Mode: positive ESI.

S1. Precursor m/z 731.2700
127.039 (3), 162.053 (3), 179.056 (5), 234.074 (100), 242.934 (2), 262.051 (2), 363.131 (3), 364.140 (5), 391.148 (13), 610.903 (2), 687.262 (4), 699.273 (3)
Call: No annotation. It comes off at 202 s.

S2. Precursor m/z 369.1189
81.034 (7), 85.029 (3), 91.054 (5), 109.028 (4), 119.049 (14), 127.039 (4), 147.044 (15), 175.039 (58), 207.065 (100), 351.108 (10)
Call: Ion formula C17H21O9+; adduct and structure open. Estimated probability 1.00. It comes off at 183 s.
Fragment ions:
351.108: C17H19O8+ loss of H2O
207.065: C11H11O4+
175.039: C10H7O3+
147.044: C9H7O2+
119.049: C8H7O+
91.054: C7H7+
81.034: C5H5O+

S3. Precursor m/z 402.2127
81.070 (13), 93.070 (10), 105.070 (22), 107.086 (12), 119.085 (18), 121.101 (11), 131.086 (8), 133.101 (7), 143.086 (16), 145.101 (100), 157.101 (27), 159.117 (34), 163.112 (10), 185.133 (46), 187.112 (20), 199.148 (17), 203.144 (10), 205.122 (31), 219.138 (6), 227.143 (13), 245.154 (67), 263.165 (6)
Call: Ion C19H32NO8+, likely [M+NH4]+ of C19H28O8; structure open. Estimated probability 0.97. It comes off at 189 s.
Fragment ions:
263.165: C16H23O3+
245.154: C16H21O2+
227.143: C16H19O+
219.138: C14H19O2+
205.122: C13H17O2+
203.144: C14H19O+
199.148: C15H19+
187.112: C13H15O+
185.133: C14H17+
163.112: C11H15O+
159.117: C12H15+
157.101: C12H13+
145.101: C11H13+
143.086: C11H11+
133.101: C10H13+
131.086: C10H11+
121.101: C9H13+
119.085: C9H11+
107.086: C8H11+
105.070: C8H9+
93.070: C7H9+
81.070: C6H9+

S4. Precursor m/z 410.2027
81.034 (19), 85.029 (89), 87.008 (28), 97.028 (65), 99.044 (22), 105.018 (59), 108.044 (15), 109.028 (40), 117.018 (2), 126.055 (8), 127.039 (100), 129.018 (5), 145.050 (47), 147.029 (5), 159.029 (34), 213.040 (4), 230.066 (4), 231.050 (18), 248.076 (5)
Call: Ion C17H32NO10+, likely [M+NH4]+ of C17H28O10; structure open. Estimated probability 0.91. It comes off at 205 s.
Fragment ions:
248.076: C9H14NO7+
213.040: C9H9O6+
159.029: C6H7O5+
147.029: C5H7O5+
145.050: C6H9O4+
129.018: C5H5O4+
127.039: C6H7O3+
109.028: C6H5O2+
105.018: C3H5O4+
99.044: C5H7O2+
97.028: C5H5O2+
87.008: C3H3O3+
85.029: C4H5O2+
81.034: C5H5O+
Possible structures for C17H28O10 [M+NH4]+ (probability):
CCCCCCCC(=O)OC1OC(COC(=O)CC(=O)O)C(O)C(O)C1O (in silico) (19%)
not listed (81%)

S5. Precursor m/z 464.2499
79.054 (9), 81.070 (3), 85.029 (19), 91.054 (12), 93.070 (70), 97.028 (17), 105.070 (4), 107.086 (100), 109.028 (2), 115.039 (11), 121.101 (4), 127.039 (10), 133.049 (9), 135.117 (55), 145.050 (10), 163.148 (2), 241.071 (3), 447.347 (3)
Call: Level 3: C21H34O10 | [M+NH4]+ | CC1(C)C2CC=C(COC3OC(COC4OCC(O)(CO)C4O)C(O)C(O)C3O)C1C2 or isomer Could also be [(1S,5R)-6,6-Dimethylbicyclo[3.1.1]hept-2-en-2-yl]methyl 6-O-alpha-L-arabinopyranosyl-beta-D-glucopyranoside (CC1(C)C2CC=C(COC3OC(COC4OCC(O)C(O)C4O)C(O)C(O)C3O)C1C2). It comes off at 185 s.
Fragment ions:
241.071: C11H13O6+
145.050: C6H9O4+
135.117: C10H15+
133.049: C5H9O4+
127.039: C6H7O3+
115.039: C5H7O3+
109.028: C6H5O2+
107.086: C8H11+
105.070: C8H9+
97.028: C5H5O2+
93.070: C7H9+
91.054: C7H7+
85.029: C4H5O2+
79.054: C6H7+

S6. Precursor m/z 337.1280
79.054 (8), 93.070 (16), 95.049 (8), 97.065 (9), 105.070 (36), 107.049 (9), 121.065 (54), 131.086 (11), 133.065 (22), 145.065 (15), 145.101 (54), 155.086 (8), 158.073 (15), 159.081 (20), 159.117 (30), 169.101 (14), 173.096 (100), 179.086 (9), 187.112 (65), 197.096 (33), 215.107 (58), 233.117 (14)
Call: Ion C17H21O7+, likely [M+H]+ of C17H20O7; structure open. Estimated probability 0.81. It comes off at 201 s.
Fragment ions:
233.117: C14H17O3+
215.107: C14H15O2+
197.096: C14H13O+
187.112: C13H15O+
179.086: C14H11+
173.096: C12H13O+
169.101: C13H13+
159.117: C12H15+
159.081: C11H11O+
158.073: C11H10O+•
155.086: C12H11+
145.101: C11H13+
145.065: C10H9O+
133.065: C9H9O+
131.086: C10H11+
121.065: C8H9O+
107.049: C7H7O+
105.070: C8H9+
97.065: C6H9O+
95.049: C6H7O+
93.070: C7H9+
79.054: C6H7+

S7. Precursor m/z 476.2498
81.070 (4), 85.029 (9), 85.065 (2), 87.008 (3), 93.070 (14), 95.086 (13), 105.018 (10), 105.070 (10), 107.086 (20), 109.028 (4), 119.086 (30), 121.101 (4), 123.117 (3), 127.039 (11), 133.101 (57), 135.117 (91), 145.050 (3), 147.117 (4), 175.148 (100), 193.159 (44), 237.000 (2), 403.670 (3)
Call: Ion C22H38NO10+, likely [M+NH4]+ of C22H34O10; structure open. Estimated probability 0.97. It comes off at 206 s.
Fragment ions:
193.159: C13H21O+
175.148: C13H19+
147.117: C11H15+
135.117: C10H15+
133.101: C10H13+
127.039: C6H7O3+
121.101: C9H13+
119.086: C9H11+
107.086: C8H11+
105.070: C8H9+
105.018: C3H5O4+
95.086: C7H11+
93.070: C7H9+
85.029: C4H5O2+
81.070: C6H9+

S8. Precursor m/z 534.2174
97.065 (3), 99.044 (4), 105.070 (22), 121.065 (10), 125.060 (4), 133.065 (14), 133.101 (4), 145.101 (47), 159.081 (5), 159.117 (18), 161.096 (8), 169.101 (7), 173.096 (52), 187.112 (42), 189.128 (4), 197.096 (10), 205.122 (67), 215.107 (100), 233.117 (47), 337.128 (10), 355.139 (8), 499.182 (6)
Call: Ion C23H36NO13+, likely [M+NH4]+ of C23H32O13; structure open. Estimated probability 0.99. It comes off at 184 s.
Fragment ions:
499.182: C23H31O12+ loss of H2O + NH3
355.139: C17H23O8+
337.128: C17H21O7+
233.117: C14H17O3+
215.107: C14H15O2+
205.122: C13H17O2+
197.096: C14H13O+
187.112: C13H15O+
173.096: C12H13O+
169.101: C13H13+
161.096: C11H13O+
159.117: C12H15+
159.081: C11H11O+
145.101: C11H13+
133.101: C10H13+
133.065: C9H9O+
121.065: C8H9O+
105.070: C8H9+

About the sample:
Species: Cucumis melo
Acquired on: q-exactive
Material: leaf
Time: 45 days plant
Treatment: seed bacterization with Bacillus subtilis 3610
Data set: Bacterized plants 2 - control and 3610
